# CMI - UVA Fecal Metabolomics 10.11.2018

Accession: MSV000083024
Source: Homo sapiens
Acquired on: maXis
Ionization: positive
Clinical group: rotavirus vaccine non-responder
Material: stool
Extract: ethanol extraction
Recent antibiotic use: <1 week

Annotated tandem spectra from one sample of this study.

add_spectrum(Id="F1", PrecursorMz=608.3860, ChargeState="1+", RtSeconds=171, x=[87.0438, 89.0600, 133.0867, 134.0891, 177.1139, 591.3611, 592.3652, 605.2316, 605.3151, 608.3920], RelativeIntensity=[123, 884, 999, 74, 648, 641, 90, 86, 77, 350], ann=["C4H7O2+", "C4H9O2+", "C6H13O3+", "", "C8H17O4+", "", "", "", "", "precursor"])
Result: Formula C26H54O14, ion [M+NH4]+. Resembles HO-PEG13-OH (OCCOCCOCCOCCOCCOCCOCCOCCOCCOCCOCCOCCOCCO) but not peak for peak; possibly an isomer.

add_spectrum(Id="F2", PrecursorMz=294.1718, ChargeState="1+", RtSeconds=174, x=[123.0455, 134.0616, 135.0707, 137.0458, 147.0446, 165.0564, 230.1550, 248.1653, 249.1703, 294.1703], RelativeIntensity=[242, 188, 191, 527, 132, 228, 169, 999, 259, 175], ann=["C7H7O2+", "C8H8NO+", "", "", "C9H7O2+", "C9H9O3+", "C15H20NO+", "C15H22NO2+", "", "precursor"])
Result: Composition C16H24NO4+; not identified further. Likely class: Carboxylic acids and derivatives.

add_spectrum(Id="F3", PrecursorMz=227.1658, ChargeState="1+", RtSeconds=176, x=[109.1012, 123.0815, 125.0973, 127.1134, 133.1031, 151.1138, 173.1363, 191.1439, 209.1554, 227.1660], RelativeIntensity=[584, 259, 275, 508, 178, 570, 177, 401, 999, 231], ann=["C8H13+", "C8H11O+", "C8H13O+", "C8H15O+", "C10H13+", "C10H15O+", "", "C13H19O+", "C13H21O2+", "precursor"])
Result: C13H23O3+; most likely C13H22O3 as [M+H]+. No structure assigned.
Chance of each structure for C13H22O3 [M+H]+: 6,6-dimethyl-2,5,10-undecanetrione, CC(=O)CCCC(C)(C)C(=O)CCC(C)=O: 0.19; something else: 0.81
